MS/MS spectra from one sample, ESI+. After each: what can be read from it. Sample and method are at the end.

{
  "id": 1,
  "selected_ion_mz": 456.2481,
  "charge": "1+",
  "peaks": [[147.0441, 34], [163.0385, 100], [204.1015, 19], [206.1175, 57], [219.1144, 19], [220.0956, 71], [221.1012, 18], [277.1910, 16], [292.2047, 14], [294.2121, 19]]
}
C25H34N3O5+; most likely C25H33N3O5 as [M+H]+. No structure assigned. Confidence 0.91. tR 3.5 min.
Ranked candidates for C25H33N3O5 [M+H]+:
- O=C(C=Cc1ccc(O)c(O)c1)NCCCNCCCCNC(=O)CCc1ccc(O)cc1 (in silico): 0.15
- NCCCNCCCCN(C(=O)C=Cc1ccc(O)cc1)C(=O)CCc1ccc(O)c(O)c1: 0.03
- none of these: 0.82
Peaks:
- 147.0441: C9H7O2+
- 163.0385: C9H7O3+
- 204.1015: C12H14NO2+
- 206.1175: C12H16NO2+
- 277.1910: C16H25N2O2+ (C9H9NO3 lost)
- 292.2047: C21H26N+ (C4H8N2O5 lost)

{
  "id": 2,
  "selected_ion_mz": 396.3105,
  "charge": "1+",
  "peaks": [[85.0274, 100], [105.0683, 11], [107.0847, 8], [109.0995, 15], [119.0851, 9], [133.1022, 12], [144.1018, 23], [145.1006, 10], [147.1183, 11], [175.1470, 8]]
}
The ion is C23H42NO4+. Class: Fatty Acyls. Confidence 0.98. tR 7.1 min.
Peaks:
- 85.0274: C4H5O2+
- 107.0847: C8H11+
- 119.0851: C9H11+
- 133.1022: C10H13+
- 144.1018: C7H14NO2+
- 145.1006: C11H13+

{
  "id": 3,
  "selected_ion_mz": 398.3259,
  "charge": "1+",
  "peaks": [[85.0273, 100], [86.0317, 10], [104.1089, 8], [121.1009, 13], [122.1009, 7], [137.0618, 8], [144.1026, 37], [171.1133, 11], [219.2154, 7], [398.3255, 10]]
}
acylcarnitine; CAR 16:1; C23H43NO4; [M+H]+. tR 7.7 min.
Peaks:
- 121.1009: C9H13+
- 144.1026: C7H14NO2+
- 398.3255: precursor

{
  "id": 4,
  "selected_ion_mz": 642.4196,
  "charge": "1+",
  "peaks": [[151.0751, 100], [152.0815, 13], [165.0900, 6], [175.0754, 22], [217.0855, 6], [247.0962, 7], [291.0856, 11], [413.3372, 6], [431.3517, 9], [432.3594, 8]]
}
C34H60NO10+; most likely C34H56O10 as [M+NH4]+. No structure assigned. Class: Prenol lipids. Confidence 0.91. tR 6.5 min.
Peaks:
- 151.0751: C9H11O2+
- 165.0900: C10H13O2+
- 175.0754: C11H11O2+
- 217.0855: C13H13O3+
- 247.0962: C14H15O4+
- 291.0856: C15H15O6+
- 431.3517: C28H47O3+

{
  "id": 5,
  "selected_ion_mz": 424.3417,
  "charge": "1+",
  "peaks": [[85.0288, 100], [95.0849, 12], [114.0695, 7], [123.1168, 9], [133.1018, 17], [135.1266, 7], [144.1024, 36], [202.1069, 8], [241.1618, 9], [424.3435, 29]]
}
acylcarnitine; CAR 18:2; C25H45NO4; [M+H]+. The chain is known only by its carbons and double bonds. tR 8.1 min.
Peaks:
- 85.0288: C4H5O2+
- 95.0849: C7H11+
- 123.1168: C9H15+
- 133.1018: C10H13+
- 144.1024: C7H14NO2+
- 202.1069: C9H16NO4+
- 424.3435: precursor

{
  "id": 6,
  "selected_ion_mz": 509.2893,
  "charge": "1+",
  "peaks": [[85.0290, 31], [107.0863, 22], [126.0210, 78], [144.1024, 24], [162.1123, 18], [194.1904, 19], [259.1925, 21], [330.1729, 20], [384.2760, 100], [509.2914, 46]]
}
C23H45N2O8S+; most likely C23H44N2O8S as [M+H]+. No structure assigned. Class: Fatty Acyls. Confidence 0.90. tR 4.4 min.
Ranked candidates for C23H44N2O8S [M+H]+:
- C[N+](C)(C)CC(CC(=O)[O-])OC(=O)CCCCCCCCCCCCC(=O)NCCS(=O)(=O)O (in silico): 0.22
- none of these: 0.78
Peaks:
- 85.0290: C4H5O2+
- 107.0863: C8H11+
- 144.1024: C7H14NO2+
- 162.1123: C7H16NO3+
- 194.1904: C13H24N+
- 259.1925: C17H25NO+•
- 330.1729: C16H28NO4S+ (C7H17NO4 lost)
- 384.2760: C21H38NO5+ (C2H7NO3S lost)
- 509.2914: precursor

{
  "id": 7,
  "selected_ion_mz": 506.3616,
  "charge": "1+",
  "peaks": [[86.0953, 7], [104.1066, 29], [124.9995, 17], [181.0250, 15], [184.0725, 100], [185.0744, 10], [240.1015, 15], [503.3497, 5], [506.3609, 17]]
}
C26H53NO6P+; most likely C26H52NO6P as [M+H]+. No structure assigned. Class: Glycerophospholipids. Confidence 0.95. tR 7.0 min.
Peaks:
- 104.1066: C5H14NO+
- 124.9995: C2H6O4P+
- 184.0725: C5H15NO4P+
- 506.3609: precursor

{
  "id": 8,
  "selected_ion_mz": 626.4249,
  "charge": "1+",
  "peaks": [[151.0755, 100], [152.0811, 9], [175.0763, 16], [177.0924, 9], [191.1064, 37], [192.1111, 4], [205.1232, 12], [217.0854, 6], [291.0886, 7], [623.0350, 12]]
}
C34H60NO9+; most likely C34H56O9 as [M+NH4]+. No structure assigned. Class: Prenol lipids. Confidence 0.91. tR 7.3 min.
Peaks:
- 151.0755: C9H11O2+
- 175.0763: C11H11O2+
- 191.1064: C12H15O2+
- 205.1232: C13H17O2+
- 217.0854: C13H13O3+

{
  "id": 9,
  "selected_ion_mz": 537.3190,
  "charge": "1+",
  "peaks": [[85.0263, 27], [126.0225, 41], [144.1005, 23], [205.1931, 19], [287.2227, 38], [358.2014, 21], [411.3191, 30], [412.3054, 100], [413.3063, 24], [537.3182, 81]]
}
C25H49N2O8S+; most likely C25H48N2O8S as [M+H]+. No structure assigned. Class: Fatty Acyls. Confidence 0.91. tR 4.8 min.
Ranked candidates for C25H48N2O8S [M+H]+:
- C[N+](C)(C)CC(CC(=O)[O-])OC(=O)CCCCCCCCCCCCCCC(=O)NCCS(=O)(=O)O (in silico): 0.22
- none of these: 0.78
Peaks:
- 126.0225: C2H8NO3S+
- 287.2227: C16H31O4+
- 412.3054: C23H42NO5+ (C2H7NO3S lost)
- 537.3182: precursor

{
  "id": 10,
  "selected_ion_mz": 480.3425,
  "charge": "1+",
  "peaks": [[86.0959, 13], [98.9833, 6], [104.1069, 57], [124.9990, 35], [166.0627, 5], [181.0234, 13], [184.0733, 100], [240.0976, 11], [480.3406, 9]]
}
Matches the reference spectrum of LPC O-16:1: C24H50NO6P, ion [M+H]+. tR 6.9 min.
Peaks:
- 86.0959: C5H12N+
- 98.9833: H4O4P+
- 104.1069: C5H14NO+
- 124.9990: C2H6O4P+
- 166.0627: C5H13NO3P+
- 184.0733: C5H15NO4P+
- 480.3406: precursor

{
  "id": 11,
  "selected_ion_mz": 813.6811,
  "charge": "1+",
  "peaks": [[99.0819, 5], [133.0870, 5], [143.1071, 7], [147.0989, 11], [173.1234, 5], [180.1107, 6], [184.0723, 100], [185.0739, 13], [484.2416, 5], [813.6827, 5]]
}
Lipid: SM 42:2;O2 (C47H93N2O6P, [M+H]+). tR 8.9 min.
Peaks:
- 143.1071: C8H15O2+
- 813.6827: precursor

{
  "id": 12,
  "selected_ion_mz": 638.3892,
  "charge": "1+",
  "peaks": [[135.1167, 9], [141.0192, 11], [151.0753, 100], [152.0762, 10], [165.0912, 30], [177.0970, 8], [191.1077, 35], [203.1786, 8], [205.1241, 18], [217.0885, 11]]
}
C34H56NO10+; most likely C34H52O10 as [M+NH4]+. No structure assigned. Class: Prenol lipids. Confidence 0.93. tR 6.0 min.
Peaks:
- 135.1167: C10H15+
- 141.0192: C6H5O4+
- 151.0753: C9H11O2+
- 165.0912: C10H13O2+
- 203.1786: C15H23+
- 217.0885: C16H11N+•

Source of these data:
Organism: Mus musculus
MS platform: maXis
Study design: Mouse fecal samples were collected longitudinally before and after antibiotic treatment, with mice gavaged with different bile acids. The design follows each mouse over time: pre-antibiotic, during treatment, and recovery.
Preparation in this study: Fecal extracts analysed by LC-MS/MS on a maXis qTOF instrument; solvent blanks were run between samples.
This injection: material: feces; time: week 2, t=0; method: maXis qTOF, LC-MS/MS; treatment: antibiotics (ampicillin, vancomycin, neomycin, metronidazole) and bile acid gavage
Project: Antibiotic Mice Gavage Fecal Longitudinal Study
